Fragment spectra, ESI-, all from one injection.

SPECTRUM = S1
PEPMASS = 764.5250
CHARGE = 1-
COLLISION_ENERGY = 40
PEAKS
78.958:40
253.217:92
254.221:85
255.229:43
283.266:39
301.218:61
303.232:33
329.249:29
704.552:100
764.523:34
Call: Level 3: PE 38:5 | C43H76NO8P | [M-H]-. Only the total of carbons and double bonds is known. RT = 5.7 min.
Peaks:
- 78.958: O3P-
- 253.217: C16H29O2-
- 303.232: C20H31O2-
- 764.523: precursor

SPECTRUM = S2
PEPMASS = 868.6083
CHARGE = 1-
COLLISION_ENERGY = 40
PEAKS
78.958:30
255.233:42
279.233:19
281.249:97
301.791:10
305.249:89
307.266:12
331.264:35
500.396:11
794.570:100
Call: Level 3: PC 38:4 | C46H84NO8P | [M+CH3COO]-. RT = 5.7 min.
Peaks:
- 255.233: C16H31O2-
- 279.233: C18H31O2-
- 281.249: C18H33O2-
- 305.249: C20H33O2-
- 331.264: C22H35O2-
- 500.396: C28H54NO6-
- 794.570: C45H81NO8P- loss of C3H6O2

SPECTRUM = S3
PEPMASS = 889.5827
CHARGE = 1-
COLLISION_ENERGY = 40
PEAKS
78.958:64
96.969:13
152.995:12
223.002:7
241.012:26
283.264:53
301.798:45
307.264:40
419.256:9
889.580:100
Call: Head-group and chain ions give phosphatidylinositol: PI 18:0_20:2, C47H87O13P, [M-H]-. Chain lengths come from the fragments; sn-positions and double-bond positions are open. RT = 5.8 min.
Peaks:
- 96.969: H2O4P-
- 152.995: C3H6O5P-
- 223.002: C6H8O7P-
- 241.012: C6H10O8P-
- 283.264: C18H35O2-
- 307.264: C20H35O2-
- 419.256: C21H40O6P-
- 889.580: precursor

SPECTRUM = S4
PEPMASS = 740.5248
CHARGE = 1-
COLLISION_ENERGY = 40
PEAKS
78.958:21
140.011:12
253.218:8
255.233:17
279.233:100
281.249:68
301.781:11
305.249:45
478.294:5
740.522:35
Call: phosphatidylethanolamine; PE 18:1_18:2; C41H76NO8P; [M-H]-. Chain lengths come from the fragments; sn-positions and double-bond positions are open. RT = 5.8 min.
Peaks:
- 140.011: C2H7NO4P-
- 253.218: C16H29O2-
- 255.233: C16H31O2-
- 279.233: C18H31O2-
- 281.249: C18H33O2-
- 305.249: C20H33O2-
- 478.294: C23H45NO7P-
- 740.522: precursor

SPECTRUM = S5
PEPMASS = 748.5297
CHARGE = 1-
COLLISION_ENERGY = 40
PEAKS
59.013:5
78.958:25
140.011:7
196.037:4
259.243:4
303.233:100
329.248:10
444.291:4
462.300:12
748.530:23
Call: Ion formula C43H75NO7P-; adduct and structure open. Likely class: Glycerophospholipids. (p = 1.00). RT = 5.8 min.
Peaks:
- 196.037: C5H11NO5P-
- 259.243: C19H31-
- 303.233: C20H31O2-
- 329.248: C22H33O2-
- 748.530: precursor

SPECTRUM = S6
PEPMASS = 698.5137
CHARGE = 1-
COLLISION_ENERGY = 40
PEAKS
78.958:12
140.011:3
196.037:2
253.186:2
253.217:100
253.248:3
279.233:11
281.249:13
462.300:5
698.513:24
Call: Lipid PE O-34:3 (C39H74NO7P, [M-H]-); chains and positions are not fixed. (p = 0.96). RT = 5.8 min.
Peaks:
- 253.217: C16H29O2-
- 279.233: C18H31O2-
- 281.249: C18H33O2-
- 698.513: precursor

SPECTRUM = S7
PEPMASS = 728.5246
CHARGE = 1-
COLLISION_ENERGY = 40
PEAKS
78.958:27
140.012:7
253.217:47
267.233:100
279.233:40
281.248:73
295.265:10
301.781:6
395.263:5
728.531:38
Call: Fragments are those of a phosphatidylethanolamine. Mass fits PE 17:1_18:1, C40H76NO8P, as [M-H]-. Chain lengths come from the fragments; sn-positions and double-bond positions are open. RT = 5.8 min.
Peaks:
- 140.012: C2H7NO4P-
- 253.217: C16H29O2-
- 267.233: C17H31O2-
- 279.233: C18H31O2-
- 281.248: C18H33O2-

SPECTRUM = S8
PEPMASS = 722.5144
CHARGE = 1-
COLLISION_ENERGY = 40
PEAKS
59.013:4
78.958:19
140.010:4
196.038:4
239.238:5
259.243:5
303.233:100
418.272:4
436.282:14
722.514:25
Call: Ion formula C41H73NO7P-; adduct and structure open. Likely class: Glycerophospholipids. (p = 1.00). RT = 5.8 min.
Peaks:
- 239.238: C16H31O-
- 259.243: C19H31-
- 303.233: C20H31O2-
- 418.272: C21H41NO5P-
- 436.282: C21H43NO6P-
- 722.514: precursor

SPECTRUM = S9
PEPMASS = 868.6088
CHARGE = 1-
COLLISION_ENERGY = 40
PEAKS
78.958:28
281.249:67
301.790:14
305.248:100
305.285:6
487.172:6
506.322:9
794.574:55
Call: Lipid: PC 18:1_20:3 (C46H84NO8P, [M+CH3COO]-). Double-bond positions are not determined. RT = 5.8 min.
Peaks:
- 281.249: C18H33O2-
- 305.248: C20H33O2-
- 305.285: C21H37O-
- 487.172: C22H32O10P-

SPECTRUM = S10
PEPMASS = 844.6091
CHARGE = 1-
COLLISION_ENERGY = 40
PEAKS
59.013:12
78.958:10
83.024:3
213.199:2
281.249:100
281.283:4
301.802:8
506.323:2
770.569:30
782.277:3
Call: phosphatidylcholine; PC 18:1_18:1; C44H84NO8P; [M+CH3COO]-. Double-bond positions are not determined. RT = 5.8 min.
Peaks:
- 281.249: C18H33O2-
- 770.569: C43H81NO8P- loss of C3H6O2

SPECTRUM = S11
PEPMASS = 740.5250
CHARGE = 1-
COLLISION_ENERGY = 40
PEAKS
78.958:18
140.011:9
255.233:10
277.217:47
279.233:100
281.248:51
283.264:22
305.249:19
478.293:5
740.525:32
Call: PE 36:3, C41H76NO8P, [M-H]-; phosphatidylethanolamine by its class-specific fragments. Sum composition; the individual chains are not resolved. RT = 5.9 min.
Peaks:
- 140.011: C2H7NO4P-
- 255.233: C16H31O2-
- 277.217: C18H29O2-
- 279.233: C18H31O2-
- 281.248: C18H33O2-
- 283.264: C18H35O2-
- 478.293: C23H45NO7P-
- 740.525: precursor

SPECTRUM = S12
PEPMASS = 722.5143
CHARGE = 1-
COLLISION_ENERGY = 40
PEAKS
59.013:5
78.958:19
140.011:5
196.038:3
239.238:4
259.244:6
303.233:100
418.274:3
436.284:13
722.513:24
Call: C41H73NO7P-; most likely C41H74NO7P as [M-H]-. No structure assigned. Likely class: Glycerophospholipids. (p = 1.00). RT = 5.9 min.
Peaks:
- 59.013: C2H3O2-
- 78.958: O3P-
- 140.011: C2H7NO4P-
- 303.233: C20H31O2-
- 436.284: C21H43NO6P-
- 722.513: precursor

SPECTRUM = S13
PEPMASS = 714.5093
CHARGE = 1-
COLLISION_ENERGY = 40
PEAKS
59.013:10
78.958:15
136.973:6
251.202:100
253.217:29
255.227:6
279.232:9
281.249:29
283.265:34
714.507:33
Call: C39H73NO8P-; most likely C39H74NO8P as [M-H]-. No structure assigned. Likely class: Glycerophospholipids. (p = 0.98). RT = 5.9 min.
Peaks:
- 78.958: O3P-
- 251.202: C16H27O2-
- 253.217: C16H29O2-
- 279.232: C18H31O2-
- 714.507: precursor

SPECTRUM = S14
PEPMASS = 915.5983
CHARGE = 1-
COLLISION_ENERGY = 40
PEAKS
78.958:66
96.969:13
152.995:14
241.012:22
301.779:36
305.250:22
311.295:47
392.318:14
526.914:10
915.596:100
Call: Fragments are those of a phosphatidylinositol. Mass fits PI 20:0_20:3, C49H89O13P, as [M-H]-. RT = 5.9 min.
Peaks:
- 96.969: H2O4P-
- 152.995: C3H6O5P-
- 241.012: C6H10O8P-
- 311.295: C20H39O2-
- 915.596: precursor

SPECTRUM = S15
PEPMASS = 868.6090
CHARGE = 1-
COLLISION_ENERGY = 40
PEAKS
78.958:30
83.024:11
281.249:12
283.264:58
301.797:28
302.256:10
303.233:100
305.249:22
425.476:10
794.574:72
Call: Ion formula C48H87NO10P-; adduct and structure open. Likely class: Glycerophospholipids. (p = 1.00). RT = 5.9 min.
Peaks:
- 78.958: O3P-
- 281.249: C18H33O2-
- 283.264: C18H35O2-
- 303.233: C20H31O2-
- 305.249: C20H33O2-

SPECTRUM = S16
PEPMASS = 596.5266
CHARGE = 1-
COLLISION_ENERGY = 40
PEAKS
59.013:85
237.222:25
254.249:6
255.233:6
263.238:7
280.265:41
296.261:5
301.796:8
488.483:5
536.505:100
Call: Ion formula C36H70NO5-; adduct and structure open. Likely class: Sphingolipids. (p = 1.00). RT = 5.9 min.
Peaks:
- 237.222: C16H29O-
- 254.249: C16H32NO-
- 255.233: C16H31O2-
- 263.238: C18H31O-
- 280.265: C18H34NO-
- 488.483: C33H62NO-
- 536.505: C34H66NO3- loss of C2H4O2

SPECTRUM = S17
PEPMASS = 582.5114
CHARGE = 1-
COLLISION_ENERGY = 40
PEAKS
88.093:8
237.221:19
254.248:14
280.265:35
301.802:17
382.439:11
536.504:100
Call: Ion formula C35H68NO5-; adduct and structure open. Likely class: Sphingolipids. (p = 1.00). RT = 5.9 min.
Peaks:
- 254.248: C16H32NO-
- 280.265: C18H34NO-
- 536.504: C34H66NO3- loss of CH2O2

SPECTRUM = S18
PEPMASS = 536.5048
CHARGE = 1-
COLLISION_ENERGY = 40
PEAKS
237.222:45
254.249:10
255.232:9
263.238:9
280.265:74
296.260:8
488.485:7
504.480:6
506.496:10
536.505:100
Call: Cer 34:1;O2, C34H67NO3, [M-H]- (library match). May be an in-source fragment of S16. RT = 5.9 min.
Peaks:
- 237.222: C16H29O-
- 254.249: C16H32NO-
- 255.232: C16H31O2-
- 263.238: C18H31O-
- 280.265: C18H34NO-
- 536.505: precursor

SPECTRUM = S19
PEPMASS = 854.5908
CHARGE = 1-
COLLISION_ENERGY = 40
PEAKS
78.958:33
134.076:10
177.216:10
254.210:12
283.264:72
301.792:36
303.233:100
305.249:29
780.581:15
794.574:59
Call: PC 18:0_20:4, C46H84NO8P, [M+HCOO]-; phosphatidylcholine by its class-specific fragments. RT = 5.9 min.
Peaks:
- 78.958: O3P-
- 283.264: C18H35O2-
- 303.233: C20H31O2-

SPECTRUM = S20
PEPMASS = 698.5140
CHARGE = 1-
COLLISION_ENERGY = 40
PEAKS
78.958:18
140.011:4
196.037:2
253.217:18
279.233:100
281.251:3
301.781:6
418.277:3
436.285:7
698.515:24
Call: C39H73NO7P-; most likely C39H74NO7P as [M-H]-. No structure assigned. Likely class: Glycerophospholipids. (p = 0.99). RT = 5.9 min.
Peaks:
- 140.011: C2H7NO4P-
- 253.217: C16H29O2-
- 279.233: C18H31O2-
- 698.515: precursor

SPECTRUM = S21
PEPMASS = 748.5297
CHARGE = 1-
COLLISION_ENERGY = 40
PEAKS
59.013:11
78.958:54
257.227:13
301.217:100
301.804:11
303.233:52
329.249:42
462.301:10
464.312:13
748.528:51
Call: C43H75NO7P-; most likely C43H76NO7P as [M-H]-. No structure assigned. Likely class: Glycerophospholipids. (p = 0.98). RT = 5.9 min.
Peaks:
- 59.013: C2H3O2-
- 257.227: C19H29-
- 301.217: C20H29O2-
- 303.233: C20H31O2-
- 748.528: precursor

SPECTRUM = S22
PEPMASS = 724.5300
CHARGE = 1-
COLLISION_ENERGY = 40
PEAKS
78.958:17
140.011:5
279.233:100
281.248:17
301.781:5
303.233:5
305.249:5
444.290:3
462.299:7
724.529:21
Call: C41H75NO7P-; most likely C41H76NO7P as [M-H]-. No structure assigned. Likely class: Glycerophospholipids. (p = 0.98). RT = 5.9 min.
Peaks:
- 140.011: C2H7NO4P-
- 279.233: C18H31O2-
- 281.248: C18H33O2-
- 303.233: C20H31O2-
- 305.249: C20H33O2-
- 462.299: C23H45NO6P-
- 724.529: precursor

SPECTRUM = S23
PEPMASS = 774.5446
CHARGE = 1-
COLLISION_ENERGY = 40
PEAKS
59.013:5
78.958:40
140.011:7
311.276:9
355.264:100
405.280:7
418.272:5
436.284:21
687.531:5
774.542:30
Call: C45H77NO7P-; most likely C45H78NO7P as [M-H]-. No structure assigned. Likely class: Glycerophospholipids. (p = 0.95). RT = 6.0 min.
Peaks:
- 140.011: C2H7NO4P-
- 355.264: C24H35O2-
- 405.280: C28H37O2-
- 418.272: C21H41NO5P-
- 436.284: C21H43NO6P-
- 774.542: precursor

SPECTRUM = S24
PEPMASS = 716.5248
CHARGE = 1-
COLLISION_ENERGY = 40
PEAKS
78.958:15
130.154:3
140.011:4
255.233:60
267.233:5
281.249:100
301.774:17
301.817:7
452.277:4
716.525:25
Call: Fragments are those of a phosphatidylethanolamine. Mass fits PE 16:0_18:1, C39H76NO8P, as [M-H]-. RT = 6.0 min.
Peaks:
- 255.233: C16H31O2-
- 267.233: C17H31O2-
- 281.249: C18H33O2-
- 452.277: C21H43NO7P-
- 716.525: precursor

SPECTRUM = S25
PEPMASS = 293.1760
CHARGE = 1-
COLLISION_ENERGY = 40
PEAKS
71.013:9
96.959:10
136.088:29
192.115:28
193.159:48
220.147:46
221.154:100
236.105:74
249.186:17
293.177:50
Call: The ion is best explained as C17H25O4-. RT = 6.0 min.
Peaks:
- 136.088: C9H12O-•
- 192.115: C12H16O2-•
- 193.159: C13H21O-
- 220.147: C14H20O2-•
- 221.154: C14H21O2- loss of C3H4O2
- 236.105: C13H16O4-•
- 249.186: C16H25O2- loss of CO2
- 293.177: precursor

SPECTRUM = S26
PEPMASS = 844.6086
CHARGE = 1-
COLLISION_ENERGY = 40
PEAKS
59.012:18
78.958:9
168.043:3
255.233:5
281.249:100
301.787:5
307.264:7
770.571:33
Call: Level 3: PC 18:1_18:1 | C44H84NO8P | [M+CH3COO]-. Double-bond positions are not determined. RT = 6.0 min.
Peaks:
- 255.233: C16H31O2-
- 281.249: C18H33O2-
- 307.264: C20H35O2-
- 770.571: C43H81NO8P- loss of C3H6O2

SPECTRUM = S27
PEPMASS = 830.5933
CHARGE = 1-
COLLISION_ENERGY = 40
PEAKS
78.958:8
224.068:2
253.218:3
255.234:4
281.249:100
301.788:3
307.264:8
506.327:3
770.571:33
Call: [M+HCOO]- of PC 18:1_18:1, C44H84NO8P (rule-based lipid annotation). Double-bond positions are not determined. RT = 6.0 min.
Peaks:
- 281.249: C18H33O2-
- 307.264: C20H35O2-
- 770.571: C43H81NO8P- loss of C2H4O2

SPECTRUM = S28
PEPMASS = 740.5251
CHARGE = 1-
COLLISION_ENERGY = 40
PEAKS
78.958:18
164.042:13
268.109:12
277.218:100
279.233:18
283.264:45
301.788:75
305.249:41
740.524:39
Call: Lipid PE 36:3 (C41H76NO8P, [M-H]-); chains and positions are not fixed. (p = 0.96). RT = 6.0 min.
Peaks:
- 268.109: C13H19NO3P-
- 277.218: C18H29O2-
- 279.233: C18H31O2-
- 283.264: C18H35O2-
- 305.249: C20H33O2-
- 740.524: precursor

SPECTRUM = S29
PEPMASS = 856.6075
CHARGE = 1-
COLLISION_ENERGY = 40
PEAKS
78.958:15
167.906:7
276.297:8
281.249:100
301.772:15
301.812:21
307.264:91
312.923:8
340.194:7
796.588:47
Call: Lipid: PC 18:1_20:2 (C46H86NO8P, [M+HCOO]-). RT = 6.0 min.
Peaks:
- 78.958: O3P-
- 281.249: C18H33O2-
- 307.264: C20H35O2-

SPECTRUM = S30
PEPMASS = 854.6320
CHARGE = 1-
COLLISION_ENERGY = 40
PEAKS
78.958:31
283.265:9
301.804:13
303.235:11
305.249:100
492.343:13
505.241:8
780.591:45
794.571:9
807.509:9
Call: C48H89NO9P-; most likely C46H86NO7P as [M+CH3COO]-. No structure assigned. Likely class: Glycerophospholipids. (p = 0.90). RT = 6.0 min.
Peaks:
- 305.249: C20H33O2-
- 492.343: C29H48O6-•
- 780.591: C45H83NO7P- loss of C3H6O2
- 794.571: C45H81NO8P- loss of C3H8O

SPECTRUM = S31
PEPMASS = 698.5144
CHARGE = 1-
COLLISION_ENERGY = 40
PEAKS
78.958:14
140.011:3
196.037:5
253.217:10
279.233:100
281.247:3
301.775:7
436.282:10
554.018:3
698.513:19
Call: C39H73NO7P-; most likely C39H74NO7P as [M-H]-. No structure assigned. Likely class: Glycerophospholipids. (p = 0.97). RT = 6.0 min.
Peaks:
- 196.037: C5H11NO5P-
- 253.217: C16H29O2-
- 279.233: C18H31O2-
- 436.282: C21H43NO6P-
- 698.513: precursor

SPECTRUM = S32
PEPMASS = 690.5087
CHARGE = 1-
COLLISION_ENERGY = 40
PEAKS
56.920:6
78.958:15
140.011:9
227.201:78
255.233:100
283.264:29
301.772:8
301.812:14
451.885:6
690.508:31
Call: [M-H]- of PE 16:0_16:0, C37H74NO8P (rule-based lipid annotation). Branching and the place of the chain on the backbone are not determined. RT = 6.0 min.
Peaks:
- 78.958: O3P-
- 140.011: C2H7NO4P-
- 227.201: C14H27O2-
- 255.233: C16H31O2-
- 283.264: C18H35O2-
- 690.508: precursor

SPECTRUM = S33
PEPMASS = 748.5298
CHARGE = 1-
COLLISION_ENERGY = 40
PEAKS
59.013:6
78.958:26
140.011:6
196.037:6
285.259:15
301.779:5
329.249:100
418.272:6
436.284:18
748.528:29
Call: Ion formula C43H75NO7P-; adduct and structure open. Likely class: Glycerophospholipids. (p = 1.00). RT = 6.0 min.
Peaks:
- 140.011: C2H7NO4P-
- 196.037: C5H11NO5P-
- 285.259: C21H33-
- 329.249: C22H33O2-
- 418.272: C21H41NO5P-
- 748.528: precursor

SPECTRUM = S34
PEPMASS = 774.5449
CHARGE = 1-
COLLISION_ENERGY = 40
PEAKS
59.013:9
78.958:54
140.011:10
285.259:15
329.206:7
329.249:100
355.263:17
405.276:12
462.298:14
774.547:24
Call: Lipid PE O-40:7 (C45H78NO7P, [M-H]-); chains and positions are not fixed. (p = 0.95). RT = 6.0 min.
Peaks:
- 140.011: C2H7NO4P-
- 285.259: C21H33-
- 329.249: C22H33O2-
- 355.263: C24H35O2-
- 405.276: C21H42O5P-
- 462.298: C23H45NO6P-
- 774.547: precursor

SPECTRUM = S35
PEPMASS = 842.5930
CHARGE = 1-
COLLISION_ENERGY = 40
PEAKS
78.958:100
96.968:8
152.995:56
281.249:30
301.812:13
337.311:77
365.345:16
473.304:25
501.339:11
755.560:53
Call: PS 18:1_22:1, C46H86NO10P, [M-H]-; phosphatidylserine by its class-specific fragments. RT = 6.0 min.
Peaks:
- 152.995: C3H6O5P-
- 281.249: C18H33O2-
- 337.311: C22H41O2-
- 473.304: C25H46O6P-
- 755.560: C43H80O8P- loss of C3H5NO2

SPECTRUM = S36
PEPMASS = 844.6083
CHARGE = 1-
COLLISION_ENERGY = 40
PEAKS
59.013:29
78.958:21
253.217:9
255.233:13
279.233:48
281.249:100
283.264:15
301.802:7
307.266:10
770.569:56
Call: Fragments are those of a phosphatidylcholine. Mass fits PC 18:1_18:1, C44H84NO8P, as [M+CH3COO]-. Double-bond positions are not determined. RT = 6.1 min.
Peaks:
- 253.217: C16H29O2-
- 255.233: C16H31O2-
- 279.233: C18H31O2-
- 281.249: C18H33O2-
- 283.264: C18H35O2-
- 770.569: C43H81NO8P- loss of C3H6O2

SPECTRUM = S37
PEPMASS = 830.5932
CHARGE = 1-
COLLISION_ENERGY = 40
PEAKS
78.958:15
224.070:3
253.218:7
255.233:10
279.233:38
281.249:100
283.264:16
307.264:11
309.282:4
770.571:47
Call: Level 3: PC 18:1_18:1 | C44H84NO8P | [M+HCOO]-. RT = 6.1 min.
Peaks:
- 253.218: C16H29O2-
- 255.233: C16H31O2-
- 279.233: C18H31O2-
- 281.249: C18H33O2-
- 283.264: C18H35O2-
- 307.264: C20H35O2-
- 770.571: C43H81NO8P- loss of C2H4O2

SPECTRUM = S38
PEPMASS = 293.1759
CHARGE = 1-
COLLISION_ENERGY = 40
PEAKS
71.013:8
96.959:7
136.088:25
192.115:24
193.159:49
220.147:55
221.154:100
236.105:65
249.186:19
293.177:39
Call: The ion is best explained as C17H25O4-. RT = 6.1 min.
Peaks:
- 192.115: C12H16O2-•
- 193.159: C13H21O-
- 220.147: C14H20O2-•
- 221.154: C14H21O2- loss of C3H4O2
- 236.105: C13H16O4-•
- 249.186: C16H25O2- loss of CO2
- 293.177: precursor

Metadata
Species: Homo sapiens
Instrument: Thermo Q Exactive HF hybrid Orbitrap
Study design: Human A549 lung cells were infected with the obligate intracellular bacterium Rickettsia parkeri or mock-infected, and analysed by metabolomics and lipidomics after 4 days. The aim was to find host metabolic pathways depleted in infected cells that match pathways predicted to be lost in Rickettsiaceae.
Sample metadata: treatment: mock infection (DMEM only); time: 4 days; strain: A549; material: A549 cells
Data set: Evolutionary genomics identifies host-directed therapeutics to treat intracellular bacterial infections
